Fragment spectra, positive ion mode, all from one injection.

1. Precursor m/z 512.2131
350.160 | 999 C18H24NO6+; 262.107 | 627 C14H16NO4+; 494.203 | 421 C24H32NO10+ (H2O lost); 316.153 | 399 C18H22NO4+; 458.181 | 303 C24H28NO8+ (3 H2O lost); 276.087 | 179 C14H14NO5+; 512.212 | 167 C24H34NO11+ (precursor); 332.149 | 151 C18H22NO5+; 412.175 | 108 C23H26NO6+; 328.154 | 94 C19H22NO4+; 476.190 | 87 C24H30NO9+ (2 H2O lost); 231.089 | 68; 440.168 | 66; 400.175 | 57 C22H26NO6+
Likely formula C24H33NO11 ([M+H]+, ion C24H34NO11+). RT 5.6 min.

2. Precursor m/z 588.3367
149.132 | 999 C11H17+; 121.101 | 870 C9H13+; 107.086 | 855 C8H11+; 269.226 | 825 C20H29+; 81.070 | 779 C6H9+; 147.117 | 704 C11H15+; 95.086 | 671 C7H11+; 109.101 | 652 C8H13+; 201.164 | 632 C15H21+; 161.132 | 602 C12H17+; 135.117 | 538 C10H15+; 93.070 | 537 C7H9+; 119.086 | 499 C9H11+; 159.117 | 486 C12H15+
Likely formula C29H46O11 ([M+NH4]+, ion C29H50NO11+). RT 6.1 min.

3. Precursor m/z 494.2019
494.202 | 999 C24H32NO10+ (precursor); 262.107 | 808 C14H16NO4+; 458.181 | 453 C24H28NO8+ (2 H2O lost); 476.191 | 144 C24H30NO9+ (H2O lost); 231.089 | 114 C13H13NO3+•; 318.170 | 81 C18H24NO4+; 366.133 | 77 C21H20NO5+; 422.159 | 69 C24H24NO6+ (H8O4 lost); 250.107 | 68 C13H16NO4+; 398.159 | 64 C22H24NO6+ (C2H8O4 lost); 236.091 | 59 C12H14NO4+; 426.155 | 42 C23H24NO7+ (CH8O3 lost); 91.055 | 39 C7H7+; 286.107 | 38 C16H16NO4+
Composition C24H32NO10+; not identified further. RT 5.9 min.

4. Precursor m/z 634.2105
346.165 | 999; 370.162 | 736 C19H25NNaO5+; 634.210 | 698 C28H37NNaO14+ (precursor); 590.220 | 370 C27H37NNaO12+ (CO2 lost); 332.221 | 202; 316.154 | 126 C18H22NO4+; 386.157 | 123 C19H25NNaO6+; 548.212 | 115 C25H35NNaO11+ (C3H2O3 lost); 287.037 | 73; 318.133 | 73; 394.171 | 31; 386.117 | 31; 243.048 | 23; 314.210 | 22
Likely formula C28H37NO14 ([M+Na]+, ion C28H37NNaO14+). RT 5.9 min.

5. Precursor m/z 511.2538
191.143 | 999 C13H19O+; 109.065 | 748 C7H9O+; 159.065 | 629 C7H11O4+; 209.153 | 537 C13H21O2+; 141.054 | 513 C7H9O3+; 135.080 | 279 C9H11O+; 173.132 | 192 C13H17+; 109.101 | 152 C8H13+; 123.044 | 146 C7H7O2+; 133.101 | 108 C10H13+; 127.039 | 96 C6H7O3+; 123.081 | 73 C8H11O+; 97.029 | 69 C5H5O2+; 109.029 | 55 C6H5O2+
Composition C26H39O10+; not identified further. RT 6.1 min.

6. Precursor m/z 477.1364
477.136 | 999 C21H26NaO11+ (precursor); 433.146 | 561 C20H26NaO9+ (CO2 lost); 355.100 | 475 C14H20NaO9+; 311.110 | 274 C13H20NaO7+; 391.136 | 114 C18H24NaO8+ (C3H2O3 lost); 271.042 | 70 C9H12NaO8+; 229.083 | 70 C12H14NaO3+; 269.099 | 50 C11H18NaO6+; 227.052 | 31 C8H12NaO6+; 145.026 | 15; 373.125 | 13; 251.089 | 13
Likely formula C21H26O11 ([M+Na]+, ion C21H26NaO11+). RT 5.7 min.
Candidates for C21H26O11 [M+Na]+, with the chance of each: CC(=CCOC(=O)c1ccccc1)COC1OC(COC(=O)CC(=O)O)C(O)C(O)C1O (in silico): 0.15 | something else: 0.85

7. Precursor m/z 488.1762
127.039 | 999 C6H7O3+; 145.049 | 779 C6H9O4+; 105.019 | 773 C3H5O4+; 85.029 | 553 C4H5O2+; 97.029 | 404 C5H5O2+; 231.050 | 312 C9H11O7+; 159.029 | 208 C6H7O5+; 109.029 | 200 C6H5O2+; 139.039 | 128 C7H7O3+; 99.044 | 106 C5H7O2+; 87.008 | 98 C3H3O3+; 69.034 | 76 C4H5O+; 249.062 | 69 C9H13O8+; 213.040 | 58 C9H9O6+
Likely formula C21H26O12 ([M+NH4]+, ion C21H30NO12+). RT 5.9 min.

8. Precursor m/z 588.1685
588.168 | 999 C26H31NNaO13+ (precursor); 324.120 | 893 C17H19NNaO4+; 300.123 | 695 C17H18NO4+; 544.179 | 347 C25H31NNaO11+ (CO2 lost); 287.037 | 337 C9H12NaO9+; 340.115 | 105 C17H19NNaO5+; 502.168 | 84 C23H29NNaO10+ (C3H2O3 lost); 243.047 | 49 C8H12NaO7+; 322.104 | 20
Likely formula C26H31NO13 ([M+Na]+, ion C26H31NNaO13+). RT 5.8 min.

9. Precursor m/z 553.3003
95.086 | 999 C7H11+; 81.070 | 790 C6H9+; 391.103 | 712; 205.158 | 656 C14H21O+; 269.226 | 629 C20H29+; 287.236 | 502 C20H31O+; 121.101 | 490 C9H13+; 149.132 | 446 C11H17+; 107.086 | 445 C8H11+; 109.101 | 408 C8H13+; 135.117 | 399 C10H15+; 93.070 | 344 C7H9+; 213.164 | 311 C16H21+; 85.029 | 308 C4H5O2+
Composition C29H45O10+; not identified further. Class: Prenol lipids. RT 6.1 min.

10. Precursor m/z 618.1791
330.133 | 999; 354.131 | 828 C18H21NNaO5+; 618.179 | 732 C27H33NNaO14+ (precursor); 574.189 | 487 C26H33NNaO12+ (CO2 lost); 287.037 | 147 C9H12NaO9+; 370.125 | 133 C18H21NNaO6+; 532.179 | 120 C24H31NNaO11+ (C3H2O3 lost); 352.116 | 35; 243.047 | 29
Likely formula C27H33NO14 ([M+Na]+, ion C27H33NNaO14+). RT 5.8 min.

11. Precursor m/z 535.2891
269.226 | 999 C20H29+; 201.164 | 968 C15H21+; 145.101 | 818 C11H13+; 159.117 | 609 C12H15+; 121.101 | 529 C9H13+; 157.101 | 456 C12H13+; 147.117 | 446 C11H15+; 119.086 | 427 C9H11+; 213.164 | 416 C16H21+; 81.070 | 363 C6H9+; 107.086 | 343 C8H11+; 109.101 | 334 C8H13+; 95.086 | 321 C7H11+; 175.148 | 284 C13H19+
Composition C29H43O9+; not identified further. Class: Prenol lipids. RT 6.0 min.

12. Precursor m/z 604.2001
340.152 | 999 C18H23NNaO4+; 604.199 | 835 C27H35NNaO13+ (precursor); 316.154 | 724; 560.210 | 426 C26H35NNaO11+ (CO2 lost); 287.037 | 202 C9H12NaO9+; 518.200 | 152 C24H33NNaO10+ (C3H2O3 lost); 356.146 | 134 C18H23NNaO5+; 243.047 | 31; 290.102 | 27; 107.085 | 26; 338.135 | 26; 95.086 | 23; 147.116 | 23
Likely formula C27H35NO13 ([M+Na]+, ion C27H35NNaO13+). RT 5.8 min.

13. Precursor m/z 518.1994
518.199 | 999 C24H33NNaO10+ (precursor); 340.152 | 621 C18H23NNaO4+; 316.154 | 337 C18H22NO4+; 338.136 | 26 C18H21NNaO4+
Likely formula C24H33NO10 ([M+Na]+, ion C24H33NNaO10+). RT 5.7 min.

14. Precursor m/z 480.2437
179.143 | 999 C12H19O+; 127.039 | 539 C6H7O3+; 161.132 | 502 C12H17+; 197.153 | 482 C12H21O2+; 85.029 | 410 C4H5O2+; 105.019 | 311 C3H5O4+; 145.049 | 265 C6H9O4+; 231.050 | 184 C9H11O7+; 109.029 | 149 C6H5O2+; 215.165 | 123 C12H23O3+; 95.086 | 110 C7H11+; 137.133 | 107 C10H17+; 81.071 | 96 C6H9+; 409.185 | 95 C21H29O8+ (H9NO3 lost)
Likely formula C21H34O11 ([M+NH4]+, ion C21H38NO11+). RT 5.7 min.

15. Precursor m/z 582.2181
316.154 | 999 C18H22NO4+; 334.164 | 342 C18H24NO5+; 262.107 | 34; 582.217 | 26 C27H36NO13+ (precursor)
Likely formula C27H35NO13 ([M+H]+, ion C27H36NO13+). RT 6.1 min.

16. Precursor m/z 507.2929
507.293 | 999 C26H44NaO8+ (precursor); 329.245 | 230 C20H34NaO2+; 327.229 | 113 C20H32NaO2+; 203.053 | 65 C6H12NaO6+; 201.037 | 45 C6H10NaO6+; 259.151 | 16 C11H24NaO5+; 82.897 | 6; 258.148 | 6; 377.096 | 6; 407.207 | 5; 335.257 | 5
Likely formula C26H44O8 ([M+Na]+, ion C26H44NaO8+). Class: Prenol lipids. RT 5.8 min.

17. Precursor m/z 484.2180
322.164 | 999 C17H24NO5+; 304.154 | 922 C17H22NO4+; 290.102 | 232 C15H16NO5+; 262.107 | 114 C14H16NO4+; 322.129 | 67 C16H20NO6+; 452.155 | 27
Likely formula C23H33NO10 ([M+H]+, ion C23H34NO10+). RT 5.5 min.

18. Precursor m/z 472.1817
127.039 | 999 C6H7O3+; 145.049 | 659 C6H9O4+; 105.018 | 561 C3H5O4+; 85.029 | 551 C4H5O2+; 97.029 | 328 C5H5O2+; 231.050 | 308 C9H11O7+; 159.029 | 249 C6H7O5+; 109.029 | 227 C6H5O2+; 99.044 | 107 C5H7O2+; 87.008 | 90 C3H3O3+; 69.034 | 70 C4H5O+; 249.060 | 62 C9H13O8+; 189.091 | 58 C12H13O2+; 213.039 | 55 C9H9O6+
Likely formula C21H26O11 ([M+NH4]+, ion C21H30NO11+). RT 5.7 min.

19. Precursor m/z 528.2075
179.070 | 999 C10H11O3+; 147.044 | 772 C9H7O2+; 213.091 | 710 C14H13O2+; 127.039 | 480 C6H7O3+; 145.049 | 310 C6H9O4+; 85.029 | 302 C4H5O2+; 105.018 | 218 C3H5O4+; 245.117 | 177 C15H17O3+; 97.029 | 150 C5H5O2+; 159.029 | 139 C6H7O5+; 231.049 | 126 C9H11O7+; 171.044 | 120 C11H7O2+; 109.029 | 118 C6H5O2+; 395.097 | 67 C18H19O10+
Likely formula C24H30O12 ([M+NH4]+, ion C24H34NO12+). RT 6.1 min.

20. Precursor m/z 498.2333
318.170 | 999 C18H24NO4+; 336.180 | 933 C18H26NO5+; 262.107 | 236 C14H16NO4+; 360.143 | 53
Composition C24H36NO10+; not identified further. RT 5.9 min.

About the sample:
Organism: Ptelea trifoliata
MS platform: Orbitrap Fusion
Study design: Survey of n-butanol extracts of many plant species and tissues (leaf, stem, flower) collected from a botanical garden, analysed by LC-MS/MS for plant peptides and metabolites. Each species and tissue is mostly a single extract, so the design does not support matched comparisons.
Setting: botanical garden, adult live plants
Material: leaf
Study: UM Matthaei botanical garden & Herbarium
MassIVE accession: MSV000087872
